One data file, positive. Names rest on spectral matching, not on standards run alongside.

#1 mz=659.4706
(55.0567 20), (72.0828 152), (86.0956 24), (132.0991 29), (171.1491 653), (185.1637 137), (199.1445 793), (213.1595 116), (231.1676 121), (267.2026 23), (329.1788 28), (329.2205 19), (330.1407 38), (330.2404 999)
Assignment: Composition C32H63N6O8+; not identified further. tR 9.2 min.
Annotated peaks: 171.1491: C9H19N2O+ | 199.1445: C10H19N2O2+ | 213.1595: C11H21N2O2+ | 330.2404: C16H32N3O4+

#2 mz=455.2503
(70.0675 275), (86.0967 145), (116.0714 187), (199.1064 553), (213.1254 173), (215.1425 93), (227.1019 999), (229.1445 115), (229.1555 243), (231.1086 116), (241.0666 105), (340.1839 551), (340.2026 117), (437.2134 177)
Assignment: Ion C21H35N4O7+, likely [M+H]+ of C21H34N4O7; structure open. Class: Polypeptides. tR 9.1 min.
Possible structures for C21H34N4O7 [M+H]+ (probability): CCC(C)C(NC(=O)C(CCC(=O)O)NC(=O)C1CCCN1)C(=O)N1CCCC1C(=O)O (in silico), p=0.07 | CC(C)CC(NC(=O)C(CCC(=O)O)NC(=O)C1CCCN1)C(=O)N1CCCC1C(=O)O (in silico), p=0.04 | other, p=0.89
Annotated peaks: 86.0967: C5H12N+ | 116.0714: C5H10NO2+ | 213.1254: C13H15N3+• | 215.1425: C15H19O+ | 227.1019: C10H15N2O4+ | 229.1555: C11H21N2O3+ | 231.1086: C8H15N4O4+ | 340.2026: C20H26N3O2+ loss of CH9NO5 | 437.2134: C21H31N3O7+•

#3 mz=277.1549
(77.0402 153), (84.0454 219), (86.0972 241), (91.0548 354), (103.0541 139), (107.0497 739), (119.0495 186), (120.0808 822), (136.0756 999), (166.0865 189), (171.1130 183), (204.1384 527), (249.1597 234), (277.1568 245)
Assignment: Composition C15H21N2O3+; not identified further. Class: Carboxylic acids and derivatives. tR 9.2 min.
Possible structures (probability): Cyclo(Tyr-Leu), CC(C)CC1NC(=O)C(Cc2ccc(O)cc2)NC1=O as [M+H]+, p=0.21 | CCC(C)C1NC(=O)C(Cc2ccc(O)cc2)NC1=O as [M+H]+, p=0.21 | H-Leu-Tyr-OH, CC(C)CC(N)C(=O)NC(Cc1ccc(O)cc1)C(=O)O as [M+H-H2O]+, p=0.03 | other, p=0.55
Annotated peaks: 84.0454: C4H6NO+ loss of C11H15NO2 | 86.0972: C5H12N+ loss of C10H9NO3 | 91.0548: C7H7+ loss of C8H14N2O3 | 103.0541: C8H7+ loss of C7H14N2O3 | 107.0497: C7H7O+ loss of C8H14N2O2 | 119.0495: C8H7O+ loss of C7H14N2O2 | 120.0808: C8H10N+ loss of C7H11NO3 | 136.0756: C8H10NO+ loss of C7H11NO2 | 166.0865: C9H12NO2+ loss of C6H9NO | 171.1130: C8H15N2O2+ loss of C7H6O | 204.1384: C13H18NO+ loss of C2H3NO2 | 249.1597: C14H21N2O2+ loss of CO | 277.1568: C15H21N2O3+ precursor

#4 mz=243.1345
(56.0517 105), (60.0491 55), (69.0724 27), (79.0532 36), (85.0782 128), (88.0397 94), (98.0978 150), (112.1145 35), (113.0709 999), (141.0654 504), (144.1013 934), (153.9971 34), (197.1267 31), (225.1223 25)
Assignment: Ion C11H19N2O4+, likely [M+H]+ of C11H18N2O4; structure open. Class: Carboxylic acids and derivatives. tR 9.4 min.
Annotated peaks: 88.0397: C3H6NO2+ loss of C8H13NO2 | 113.0709: C5H9N2O+ loss of C6H10O3 | 141.0654: C6H9N2O2+ loss of C5H10O2 | 144.1013: C7H14NO2+ loss of C4H5NO2

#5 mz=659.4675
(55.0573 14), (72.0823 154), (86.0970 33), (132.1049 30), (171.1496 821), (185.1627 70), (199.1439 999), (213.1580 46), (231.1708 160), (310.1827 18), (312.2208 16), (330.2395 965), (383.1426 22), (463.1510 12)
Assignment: Composition C32H63N6O8+; not identified further. tR 9.2 min.
Annotated peaks: 171.1496: C9H19N2O+ | 199.1439: C10H19N2O2+ | 231.1708: C11H23N2O3+ | 330.2395: C16H32N3O4+

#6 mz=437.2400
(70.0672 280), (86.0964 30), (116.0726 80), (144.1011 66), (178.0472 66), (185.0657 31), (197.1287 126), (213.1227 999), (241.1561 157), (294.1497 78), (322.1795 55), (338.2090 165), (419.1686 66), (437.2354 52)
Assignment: Ion C21H33N4O6+, likely [M+H]+ of C21H32N4O6; structure open. Class: Polypeptides. tR 9.4 min.
Possible structures for C21H32N4O6 [M+H]+ (probability): CCC(C)C(NC(=O)C1CCC(=O)N1)C(=O)N1CCCC1C(=O)N1CCCC1C(=O)O (in silico), p=0.07 | CC(C)CC(NC(=O)C1CCC(=O)N1)C(=O)N1CCCC1C(=O)N1CCCC1C(=O)O (in silico), p=0.04 | other, p=0.89
Annotated peaks: 197.1287: C10H17N2O2+ | 213.1227: C10H17N2O3+ | 241.1561: C12H21N2O3+ loss of C9H12N2O3 | 294.1497: C19H20NO2+ loss of C2H13N3O4 | 338.2090: C17H28N3O4+ loss of C4H5NO2 | 437.2354: C21H33N4O6+ precursor

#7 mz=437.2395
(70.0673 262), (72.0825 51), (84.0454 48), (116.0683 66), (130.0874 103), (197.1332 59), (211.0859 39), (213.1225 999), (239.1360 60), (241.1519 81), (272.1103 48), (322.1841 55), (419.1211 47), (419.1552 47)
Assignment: Ion C21H33N4O6+, likely [M+H]+ of C21H32N4O6; structure open. Class: Polypeptides. tR 9.4 min.
Possible structures for C21H32N4O6 [M+H]+ (probability): CCC(C)C(NC(=O)C1CCC(=O)N1)C(=O)N1CCCC1C(=O)N1CCCC1C(=O)O (in silico), p=0.07 | CC(C)CC(NC(=O)C1CCC(=O)N1)C(=O)N1CCCC1C(=O)N1CCCC1C(=O)O (in silico), p=0.04 | other, p=0.89
Annotated peaks: 84.0454: C4H6NO+ | 130.0874: C6H12NO2+ | 197.1332: C15H17+ | 213.1225: C10H17N2O3+ | 239.1360: C7H19N4O5+ loss of C14H14O | 241.1519: C7H21N4O5+ loss of C14H12O

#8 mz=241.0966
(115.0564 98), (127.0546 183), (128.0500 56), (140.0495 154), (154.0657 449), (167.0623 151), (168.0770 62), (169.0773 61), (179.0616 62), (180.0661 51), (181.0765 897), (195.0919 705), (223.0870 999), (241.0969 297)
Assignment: [M+H]+, C14H12N2O2, O=C(O)CCc1nccc2c1[nH]c1ccccc12, 3-(9H-pyrido(3,4-b)indol-1-yl)propanoic acid [level 2]. Compound class: Harmala alkaloids. tR 9.2 min.
Annotated peaks: 140.0495: C10H6N+ loss of C4H7NO2 | 154.0657: C11H8N+ loss of C3H5NO2 | 169.0773: C11H9N2+ loss of C3H4O2 | 181.0765: C12H9N2+ loss of C2H4O2 | 195.0919: C13H11N2+ loss of CH2O2 | 223.0870: C14H11N2O+ loss of H2O | 241.0969: C14H13N2O2+ precursor

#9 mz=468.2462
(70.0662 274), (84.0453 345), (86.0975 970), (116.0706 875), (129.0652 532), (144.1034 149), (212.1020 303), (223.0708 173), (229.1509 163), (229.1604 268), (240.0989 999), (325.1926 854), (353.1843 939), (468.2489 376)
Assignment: Ion C21H34N5O7+, likely [M+H]+ of C21H33N5O7; structure open. Class: Polypeptides. tR 9.4 min.
Possible structures for C21H33N5O7 [M+H]+ (probability): CCC(C)C(NC(=O)C(CCC(N)=O)NC(=O)C1CCC(=O)N1)C(=O)N1CCCC1C(=O)O (in silico), p=0.19 | other, p=0.81
Annotated peaks: 70.0662: C4H8N+ | 84.0453: C4H6NO+ | 86.0975: C5H12N+ | 116.0706: C5H10NO2+ | 129.0652: C5H9N2O2+ | 212.1020: C9H14N3O3+ | 223.0708: C10H11N2O4+ | 229.1604: C16H21O+ | 240.0989: C10H14N3O4+ | 325.1926: C20H25N2O2+ loss of CH9N3O5 | 468.2489: C21H34N5O7+ precursor

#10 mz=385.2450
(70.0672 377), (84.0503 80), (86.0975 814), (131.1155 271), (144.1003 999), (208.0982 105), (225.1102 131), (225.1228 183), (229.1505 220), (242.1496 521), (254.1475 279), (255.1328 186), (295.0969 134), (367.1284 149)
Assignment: Ion C18H33N4O5+, likely [M+H]+ of C18H32N4O5; structure open. Class: Carboxylic acids and derivatives. tR 9.4 min.
Annotated peaks: 86.0975: C5H12N+ | 208.0982: C11H14NO3+ loss of C7H19N3O2 | 225.1102: C10H15N3O3+• | 225.1228: C11H17N2O3+ loss of C7H16N2O2 | 242.1496: C11H20N3O3+ loss of C7H13NO2 | 255.1328: C12H19N2O4+ loss of C6H14N2O

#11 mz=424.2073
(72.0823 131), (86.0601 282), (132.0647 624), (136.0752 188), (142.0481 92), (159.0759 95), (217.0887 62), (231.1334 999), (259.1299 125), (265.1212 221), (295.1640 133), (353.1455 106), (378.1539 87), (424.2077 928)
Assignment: Ion C20H30N3O7+, likely [M+H]+ of C20H29N3O7; structure open. Class: Carboxylic acids and derivatives. tR 9.3 min.
Annotated peaks: 86.0601: C4H8NO+ | 132.0647: C5H10NO3+ | 136.0752: C8H10NO+ | 159.0759: C6H11N2O3+ | 231.1334: C10H19N2O4+ loss of C10H11NO3 | 259.1299: C11H19N2O5+ loss of C9H11NO2 | 265.1212: C18H17O2+ loss of C2H13N3O5 | 295.1640: C15H23N2O4+ loss of C5H7NO3 | 353.1455: C17H23NO7+• | 378.1539: C19H24NO7+ loss of CH6N2 | 424.2077: C20H30N3O7+ precursor

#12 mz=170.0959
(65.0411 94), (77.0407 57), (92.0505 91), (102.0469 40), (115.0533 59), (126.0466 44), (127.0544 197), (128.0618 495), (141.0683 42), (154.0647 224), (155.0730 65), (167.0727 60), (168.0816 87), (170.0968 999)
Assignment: Composition C12H12N+; not identified further. tR 9.2 min.
Annotated peaks: 92.0505: C6H6N+ loss of C6H6 | 115.0533: C9H7+ loss of C3H5N | 127.0544: C10H7+ loss of C2H5N | 128.0618: C10H8+• | 154.0647: C11H8N+ loss of CH4 | 155.0730: C11H9N+• | 170.0968: C12H12N+ precursor

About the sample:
Source given for the study: vinegar
Mass spectrometer: Agilent 5977B,  TripleTOF5600
Material: commercial vinegar
Title: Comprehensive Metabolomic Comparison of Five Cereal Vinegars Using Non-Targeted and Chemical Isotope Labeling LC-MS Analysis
Keywords: GC-MS, LC-MS
